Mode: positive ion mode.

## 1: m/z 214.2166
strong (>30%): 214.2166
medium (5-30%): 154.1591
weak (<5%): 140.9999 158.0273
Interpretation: Ion C13H28NO+, likely [M+H]+ of C13H27NO; structure open. (p = 0.94). Eluted at 1072 s. Energy setting: 21.
Fragment ions: 154.1591 C10H20N+ (loss of C3H8O) | 214.2166 precursor

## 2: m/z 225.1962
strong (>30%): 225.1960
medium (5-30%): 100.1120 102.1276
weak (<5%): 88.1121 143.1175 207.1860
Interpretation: Best structure, with high confidence: Dicyclohexylurea, O=C(NC1CCCCC1)NC1CCCCC1 (C13H24N2O, [M+H]+). Class: Organic carbonic acids and derivatives. (p = 0.92). Eluted at 1107 s. Energy setting: 21.
Fragment ions: 88.1121 C5H14N+ | 100.1120 C6H14N+ | 102.1276 C6H16N+ | 143.1175 C7H15N2O+ (loss of C6H10) | 207.1860 C13H23N2+ (loss of H2O) | 225.1960 precursor
Possible structures for C13H24N2O [M+H]+ (probability): 0.92 Dicyclohexylurea, O=C(NC1CCCCC1)NC1CCCCC1 | 0.08 other

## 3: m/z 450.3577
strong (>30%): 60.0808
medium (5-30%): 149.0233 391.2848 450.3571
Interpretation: Ion formula C27H48NO4+; adduct and structure open. (p = 0.97). Eluted at 1085 s. Energy setting: 21.
Fragment ions: 60.0808 C3H10N+ | 149.0233 C8H5O3+ | 391.2848 C24H39O4+ (loss of C3H9N) | 450.3571 precursor

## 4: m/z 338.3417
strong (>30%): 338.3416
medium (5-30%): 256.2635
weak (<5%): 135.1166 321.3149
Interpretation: Ion formula C22H44NO+; adduct and structure open. (p = 0.99). Eluted at 1083 s. Energy setting: 21.
Fragment ions: 135.1166 C10H15+ | 256.2635 C16H34NO+ (loss of C6H10) | 321.3149 C22H41O+ (loss of NH3) | 338.3416 precursor

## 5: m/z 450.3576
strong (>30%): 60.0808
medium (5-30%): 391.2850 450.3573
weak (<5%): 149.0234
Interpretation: Ion formula C27H48NO4+; adduct and structure open. (p = 0.97). Eluted at 1102 s. Energy setting: 21.
Fragment ions: 60.0808 C3H10N+ | 149.0234 C8H5O3+ | 391.2850 C24H39O4+ (loss of C3H9N) | 450.3573 precursor

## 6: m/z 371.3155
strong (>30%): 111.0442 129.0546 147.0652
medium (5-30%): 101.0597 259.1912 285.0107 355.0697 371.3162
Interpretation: [M+H]+ of C22H42O4. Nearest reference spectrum Di(2-ethylhexyl) adipate, CCCCC(CC)COC(=O)CCCCC(=O)OCC(CC)CCCC; the fit is partial, so an isomer is as likely. Eluted at 1076 s. Energy setting: 21.
Fragment ions: 101.0597 C5H9O2+ | 111.0442 C6H7O2+ | 129.0546 C6H9O3+ | 147.0652 C6H11O4+ | 259.1912 C14H27O4+ | 371.3162 precursor

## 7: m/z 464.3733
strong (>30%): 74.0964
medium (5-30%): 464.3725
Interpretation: Tentative composition C28H50NO4+. (p = 0.78). Eluted at 1076 s. Energy setting: 21.
Fragment ions: 74.0964 C4H12N+ | 464.3725 precursor

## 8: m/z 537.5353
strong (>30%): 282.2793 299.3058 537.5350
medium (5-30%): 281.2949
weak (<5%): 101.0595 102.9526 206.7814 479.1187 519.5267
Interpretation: Ion formula C34H69N2O2+; adduct and structure open. Class: Fatty Acyls. (p = 1.00). Eluted at 1078 s. Energy setting: 21.
Fragment ions: 101.0595 C5H9O2+ | 281.2949 C18H37N2+ | 282.2793 C18H36NO+ | 299.3058 C18H39N2O+ | 537.5350 precursor

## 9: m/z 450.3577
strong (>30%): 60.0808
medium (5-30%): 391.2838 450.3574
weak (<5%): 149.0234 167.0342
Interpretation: Ion formula C27H48NO4+; adduct and structure open. (p = 0.97). Eluted at 1111 s. Energy setting: 21.
Fragment ions: 60.0808 C3H10N+ | 391.2838 C24H39O4+ (loss of C3H9N) | 450.3574 precursor

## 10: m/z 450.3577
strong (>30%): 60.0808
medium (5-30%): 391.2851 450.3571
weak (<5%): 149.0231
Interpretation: Ion formula C27H48NO4+; adduct and structure open. (p = 0.97). Eluted at 1076 s. Energy setting: 21.
Fragment ions: 60.0808 C3H10N+ | 149.0231 C8H5O3+ | 391.2851 C24H39O4+ (loss of C3H9N) | 450.3571 precursor

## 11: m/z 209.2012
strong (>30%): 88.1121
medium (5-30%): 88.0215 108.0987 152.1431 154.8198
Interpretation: Ion formula C13H25N2+; adduct and structure open. (p = 0.93). Eluted at 1102 s. Energy setting: 21.
Fragment ions: 88.1121 C5H14N+ | 152.1431 C10H18N+ (loss of C3H7N)

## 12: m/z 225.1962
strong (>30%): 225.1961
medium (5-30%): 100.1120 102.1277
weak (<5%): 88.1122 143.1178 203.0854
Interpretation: Best structure, with high confidence: Dicyclohexylurea, O=C(NC1CCCCC1)NC1CCCCC1 (C13H24N2O, [M+H]+). Class: Organic carbonic acids and derivatives. (p = 0.92). Eluted at 1090 s. Energy setting: 21.
Fragment ions: 88.1122 C5H14N+ | 100.1120 C6H14N+ | 102.1277 C6H16N+ | 143.1178 C7H15N2O+ (loss of C6H10) | 225.1961 precursor
Possible structures for C13H24N2O [M+H]+ (probability): 0.92 Dicyclohexylurea, O=C(NC1CCCCC1)NC1CCCCC1 | 0.08 other

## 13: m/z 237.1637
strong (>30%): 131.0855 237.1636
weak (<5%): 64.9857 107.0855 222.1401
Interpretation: Ion formula C18H21+; adduct and structure open. (p = 0.99). Eluted at 1092 s. Energy setting: 21.
Fragment ions: 107.0855 C8H11+ | 131.0855 C10H11+ | 222.1401 C17H18+• | 237.1636 precursor
Possible structures (probability): 0.08 1,1-bis(3,5-dimethylphenyl)ethanol, Cc1cc(C)cc(C(C)(O)c2cc(C)cc(C)c2)c1 as [M+H-H2O]+ | 0.05 4-[1-(3,4-dimethylphenyl)ethenyl]-1,2-dimethylbenzene, C=C(c1ccc(C)c(C)c1)c1ccc(C)c(C)c1 as [M+H]+ | 0.04 1-[1-(3,5-dimethylphenyl)ethenyl]-3,5-dimethylbenzene, C=C(c1cc(C)cc(C)c1)c1cc(C)cc(C)c1 as [M+H]+ | 0.03 1,1-bis(2,5-dimethylphenyl)ethanol, Cc1ccc(C)c(C(C)(O)c2cc(C)ccc2C)c1 as [M+H-H2O]+ | 0.80 other

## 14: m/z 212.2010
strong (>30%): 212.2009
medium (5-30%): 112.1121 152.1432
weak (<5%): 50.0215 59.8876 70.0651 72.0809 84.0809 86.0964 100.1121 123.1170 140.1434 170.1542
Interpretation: Ion formula C13H26NO+; adduct and structure open. (p = 0.99). Eluted at 1107 s. Energy setting: 21.
Fragment ions: 70.0651 C4H8N+ | 72.0809 C4H10N+ | 84.0809 C5H10N+ | 86.0964 C5H12N+ | 100.1121 C6H14N+ | 112.1121 C7H14N+ | 123.1170 C9H15+ (loss of C4H11NO) | 140.1434 C9H18N+ (loss of C4H8O) | 152.1432 C10H18N+ (loss of C3H8O) | 170.1542 C10H20NO+ (loss of C3H6) | 212.2009 precursor

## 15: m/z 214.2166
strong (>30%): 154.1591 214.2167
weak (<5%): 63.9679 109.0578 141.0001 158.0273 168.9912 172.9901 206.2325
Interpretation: Ion C13H28NO+, likely [M+H]+ of C13H27NO; structure open. (p = 0.93). Eluted at 1090 s. Energy setting: 21.
Fragment ions: 154.1591 C10H20N+ (loss of C3H8O) | 214.2167 precursor

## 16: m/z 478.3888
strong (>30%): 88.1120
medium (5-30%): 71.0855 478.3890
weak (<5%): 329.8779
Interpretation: Ion formula C29H52NO4+; adduct and structure open. (p = 0.91). Eluted at 1111 s. Energy setting: 21.
Fragment ions: 71.0855 C5H11+ | 88.1120 C5H14N+ | 478.3890 precursor

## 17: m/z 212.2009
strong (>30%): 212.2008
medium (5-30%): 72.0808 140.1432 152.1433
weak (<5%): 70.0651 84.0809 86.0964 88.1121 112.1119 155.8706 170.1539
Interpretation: Ion formula C13H26NO+; adduct and structure open. (p = 0.99). Eluted at 1090 s. Energy setting: 21.
Fragment ions: 70.0651 C4H8N+ | 72.0808 C4H10N+ | 84.0809 C5H10N+ | 86.0964 C5H12N+ | 88.1121 C5H14N+ | 112.1119 C7H14N+ | 140.1432 C9H18N+ (loss of C4H8O) | 152.1433 C10H18N+ (loss of C3H8O) | 170.1539 C10H20NO+ (loss of C3H6) | 212.2008 precursor

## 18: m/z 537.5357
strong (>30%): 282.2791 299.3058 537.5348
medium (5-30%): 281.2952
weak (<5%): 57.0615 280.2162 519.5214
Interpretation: Ion formula C34H69N2O2+; adduct and structure open. (p = 1.00). Eluted at 1087 s. Energy setting: 21.
Fragment ions: 281.2952 C18H37N2+ | 282.2791 C18H36NO+ | 299.3058 C18H39N2O+ | 537.5348 precursor

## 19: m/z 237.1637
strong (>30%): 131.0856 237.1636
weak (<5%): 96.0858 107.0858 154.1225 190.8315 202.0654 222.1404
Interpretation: Ion formula C18H21+; adduct and structure open. (p = 0.99). Eluted at 1103 s. Energy setting: 21.
Fragment ions: 107.0858 C8H11+ | 131.0856 C10H11+ | 237.1636 precursor

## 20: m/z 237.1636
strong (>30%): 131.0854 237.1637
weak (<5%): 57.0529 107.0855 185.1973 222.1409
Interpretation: Ion formula C18H21+; adduct and structure open. (p = 0.99). Eluted at 1082 s. Energy setting: 21.
Fragment ions: 107.0855 C8H11+ | 131.0854 C10H11+ | 237.1637 precursor

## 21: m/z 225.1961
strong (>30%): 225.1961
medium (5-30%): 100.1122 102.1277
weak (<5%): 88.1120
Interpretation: Best structure, with high confidence: Dicyclohexylurea, O=C(NC1CCCCC1)NC1CCCCC1 (C13H24N2O, [M+H]+). Class: Organic carbonic acids and derivatives. (p = 0.92). Eluted at 1081 s. Energy setting: 21.
Fragment ions: 88.1120 C5H14N+ | 100.1122 C6H14N+ | 102.1277 C6H16N+ | 225.1961 precursor
Possible structures for C13H24N2O [M+H]+ (probability): 0.92 Dicyclohexylurea, O=C(NC1CCCCC1)NC1CCCCC1 | 0.08 other

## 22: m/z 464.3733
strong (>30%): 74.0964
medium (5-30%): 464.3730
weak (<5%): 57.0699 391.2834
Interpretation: Tentative composition C28H50NO4+. (p = 0.71). Eluted at 1085 s. Energy setting: 21.
Fragment ions: 74.0964 C4H12N+ | 464.3730 precursor

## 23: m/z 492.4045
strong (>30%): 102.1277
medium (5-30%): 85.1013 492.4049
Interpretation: Tentative composition C30H54NO4+. (p = 0.51). Eluted at 1084 s. Energy setting: 21.
Fragment ions: 85.1013 C6H13+ | 102.1277 C6H16N+ | 492.4049 precursor

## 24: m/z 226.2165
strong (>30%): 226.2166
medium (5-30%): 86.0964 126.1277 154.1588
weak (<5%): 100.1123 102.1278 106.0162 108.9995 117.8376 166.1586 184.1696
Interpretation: Tentative composition C14H28NO+. (p = 0.84). Eluted at 1110 s. Energy setting: 21.
Fragment ions: 86.0964 C5H12N+ | 100.1123 C6H14N+ | 102.1278 C6H16N+ | 126.1277 C8H16N+ | 154.1588 C10H20N+ (loss of C4H8O) | 166.1586 C11H20N+ (loss of C3H8O) | 184.1696 C11H22NO+ (loss of C3H6) | 226.2166 precursor

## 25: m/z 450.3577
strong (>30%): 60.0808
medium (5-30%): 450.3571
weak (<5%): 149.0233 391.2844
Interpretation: Ion formula C27H48NO4+; adduct and structure open. (p = 0.97). Eluted at 1093 s. Energy setting: 21.
Fragment ions: 60.0808 C3H10N+ | 149.0233 C8H5O3+ | 391.2844 C24H39O4+ (loss of C3H9N) | 450.3571 precursor

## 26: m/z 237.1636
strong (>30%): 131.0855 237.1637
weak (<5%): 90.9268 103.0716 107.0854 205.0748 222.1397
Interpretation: Ion formula C18H21+; adduct and structure open. (p = 0.99). Eluted at 1073 s. Energy setting: 21.
Fragment ions: 107.0854 C8H11+ | 131.0855 C10H11+ | 237.1637 precursor

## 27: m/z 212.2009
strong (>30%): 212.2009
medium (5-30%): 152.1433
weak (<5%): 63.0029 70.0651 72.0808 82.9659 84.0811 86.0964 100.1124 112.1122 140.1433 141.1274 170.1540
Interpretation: Ion formula C13H26NO+; adduct and structure open. (p = 0.99). Eluted at 1098 s. Energy setting: 21.
Fragment ions: 70.0651 C4H8N+ | 72.0808 C4H10N+ | 84.0811 C5H10N+ | 86.0964 C5H12N+ | 100.1124 C6H14N+ | 112.1122 C7H14N+ | 140.1433 C9H18N+ (loss of C4H8O) | 141.1274 C9H17O+ (loss of C4H9N) | 152.1433 C10H18N+ (loss of C3H8O) | 170.1540 C10H20NO+ (loss of C3H6) | 212.2009 precursor

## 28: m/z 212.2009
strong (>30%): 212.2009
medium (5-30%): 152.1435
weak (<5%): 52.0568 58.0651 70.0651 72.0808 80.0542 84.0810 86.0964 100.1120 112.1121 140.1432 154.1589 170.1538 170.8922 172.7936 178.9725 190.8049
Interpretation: Ion formula C13H26NO+; adduct and structure open. (p = 0.99). Eluted at 1081 s. Energy setting: 21.
Fragment ions: 58.0651 C3H8N+ | 70.0651 C4H8N+ | 72.0808 C4H10N+ | 84.0810 C5H10N+ | 86.0964 C5H12N+ | 100.1120 C6H14N+ | 112.1121 C7H14N+ | 140.1432 C9H18N+ (loss of C4H8O) | 152.1435 C10H18N+ (loss of C3H8O) | 154.1589 C10H20N+ (loss of C3H6O) | 170.1538 C10H20NO+ (loss of C3H6) | 212.2009 precursor

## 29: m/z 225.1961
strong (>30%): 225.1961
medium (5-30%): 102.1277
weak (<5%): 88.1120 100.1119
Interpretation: Best structure, with high confidence: Dicyclohexylurea, O=C(NC1CCCCC1)NC1CCCCC1 (C13H24N2O, [M+H]+). Class: Organic carbonic acids and derivatives. (p = 0.92). Eluted at 1098 s. Energy setting: 21.
Fragment ions: 88.1120 C5H14N+ | 100.1119 C6H14N+ | 102.1277 C6H16N+ | 225.1961 precursor
Possible structures for C13H24N2O [M+H]+ (probability): 0.92 Dicyclohexylurea, O=C(NC1CCCCC1)NC1CCCCC1 | 0.08 other

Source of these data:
Source: Homo sapiens; human cytomegalovirus
Mass spectrometer: Thermo Orbitrap Exploris 240
Run details: treatment: HCMV infection with phosphonoacetic acid; material: cultured primary fibroblast cells; dose: 100 ug/mL; time: 72 hours post infection; strain: primary human foreskin fibroblasts (HFF); method: positive mode, reversed phase C18
Title: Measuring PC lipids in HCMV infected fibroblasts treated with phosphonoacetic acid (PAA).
